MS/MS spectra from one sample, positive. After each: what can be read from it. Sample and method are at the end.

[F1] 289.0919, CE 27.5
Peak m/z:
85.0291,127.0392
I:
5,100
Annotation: Ion formula C12H17O8+; adduct and structure open.

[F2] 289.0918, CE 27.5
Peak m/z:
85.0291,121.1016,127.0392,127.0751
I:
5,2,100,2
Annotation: Ion formula C12H17O8+; adduct and structure open.

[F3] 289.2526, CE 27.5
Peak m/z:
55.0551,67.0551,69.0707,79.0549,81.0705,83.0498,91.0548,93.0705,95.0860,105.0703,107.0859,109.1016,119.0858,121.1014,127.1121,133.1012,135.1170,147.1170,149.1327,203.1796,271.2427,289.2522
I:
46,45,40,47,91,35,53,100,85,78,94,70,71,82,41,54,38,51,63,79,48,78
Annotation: Ion formula C20H33O+; adduct and structure open. Likely class: Prenol lipids.

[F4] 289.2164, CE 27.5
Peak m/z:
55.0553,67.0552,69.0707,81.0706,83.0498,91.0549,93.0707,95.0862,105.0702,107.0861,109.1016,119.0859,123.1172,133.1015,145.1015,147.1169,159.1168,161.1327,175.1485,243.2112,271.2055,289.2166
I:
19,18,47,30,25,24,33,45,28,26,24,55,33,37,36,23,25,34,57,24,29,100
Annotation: Ion formula C19H29O2+; adduct and structure open.
Structure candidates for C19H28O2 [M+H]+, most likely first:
  9% CC(C=CC1=C(C)CCCC1(C)C)=CC=CC(C)C(=O)O
  3% CC(C=O)=CC=CC1C(C)C=CC2CC(C)C(O)C(C)C21
  88% not listed

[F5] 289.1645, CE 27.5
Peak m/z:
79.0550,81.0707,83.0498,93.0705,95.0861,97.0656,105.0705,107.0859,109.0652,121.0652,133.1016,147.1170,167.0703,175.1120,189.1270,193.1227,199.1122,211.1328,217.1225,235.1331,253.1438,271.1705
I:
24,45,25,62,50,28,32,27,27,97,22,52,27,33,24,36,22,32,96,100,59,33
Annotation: C14H25O6+; most likely C14H24O6 as [M+H]+. No structure assigned.
Structure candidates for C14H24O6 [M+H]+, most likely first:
  30% 3,10-dihydroxy-4,9-dimethyldodec-6-enedioic acid, CC(CC=CCC(C)C(O)CC(=O)O)C(O)CC(=O)O
  70% not listed

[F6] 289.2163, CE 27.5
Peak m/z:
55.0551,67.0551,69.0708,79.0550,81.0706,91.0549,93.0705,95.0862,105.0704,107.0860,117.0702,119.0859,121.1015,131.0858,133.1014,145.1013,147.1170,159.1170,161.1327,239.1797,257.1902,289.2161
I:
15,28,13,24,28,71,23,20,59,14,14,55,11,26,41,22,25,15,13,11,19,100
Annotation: Ion formula C19H29O2+; adduct and structure open.

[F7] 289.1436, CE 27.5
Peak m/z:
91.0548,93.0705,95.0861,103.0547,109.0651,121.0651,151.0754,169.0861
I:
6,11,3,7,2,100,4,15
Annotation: C17H21O4+; most likely C17H20O4 as [M+H]+. No structure assigned.

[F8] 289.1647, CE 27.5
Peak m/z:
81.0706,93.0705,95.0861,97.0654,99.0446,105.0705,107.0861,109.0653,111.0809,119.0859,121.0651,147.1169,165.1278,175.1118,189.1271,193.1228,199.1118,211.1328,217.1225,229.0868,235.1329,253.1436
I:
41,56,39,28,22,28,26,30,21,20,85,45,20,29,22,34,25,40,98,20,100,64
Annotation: C14H25O6+; most likely C14H24O6 as [M+H]+. No structure assigned.
Structure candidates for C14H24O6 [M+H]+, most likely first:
  30% 3,10-dihydroxy-4,9-dimethyldodec-6-enedioic acid, CC(CC=CCC(C)C(O)CC(=O)O)C(O)CC(=O)O
  70% not listed

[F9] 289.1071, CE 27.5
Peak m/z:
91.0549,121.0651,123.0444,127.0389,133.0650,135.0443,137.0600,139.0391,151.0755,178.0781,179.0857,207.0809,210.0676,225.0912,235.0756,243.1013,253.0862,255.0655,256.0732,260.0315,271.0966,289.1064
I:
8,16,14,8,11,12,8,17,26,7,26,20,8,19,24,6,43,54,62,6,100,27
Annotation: C16H17O5+; most likely C16H16O5 as [M+H]+. No structure assigned.

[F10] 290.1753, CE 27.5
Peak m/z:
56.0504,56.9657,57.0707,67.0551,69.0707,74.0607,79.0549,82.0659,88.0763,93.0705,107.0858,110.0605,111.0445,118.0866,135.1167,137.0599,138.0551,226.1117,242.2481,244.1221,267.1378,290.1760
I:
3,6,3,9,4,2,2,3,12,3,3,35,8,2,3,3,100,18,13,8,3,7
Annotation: Ion formula C17H24NO3+; adduct and structure open.

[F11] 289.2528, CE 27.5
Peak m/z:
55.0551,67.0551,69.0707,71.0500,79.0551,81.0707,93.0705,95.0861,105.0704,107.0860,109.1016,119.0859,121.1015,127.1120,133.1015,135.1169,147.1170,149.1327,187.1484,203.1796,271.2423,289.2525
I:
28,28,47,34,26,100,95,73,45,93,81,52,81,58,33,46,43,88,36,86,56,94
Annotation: Ion formula C20H33O+; adduct and structure open.

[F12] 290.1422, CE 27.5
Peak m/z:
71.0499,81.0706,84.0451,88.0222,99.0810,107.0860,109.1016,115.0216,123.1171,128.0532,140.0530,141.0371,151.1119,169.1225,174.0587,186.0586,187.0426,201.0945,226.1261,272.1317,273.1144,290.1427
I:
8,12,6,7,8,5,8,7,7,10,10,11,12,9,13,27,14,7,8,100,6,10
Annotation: C13H24NO4S+; most likely C13H23NO4S as [M+H]+. No structure assigned.

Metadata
Species named by the depositors: Osmanthus fragrans
Acquired on: Q Exactive
Data set: Reference metabolome of Osmanthus fragrans, several tissues, redundant spectra removed
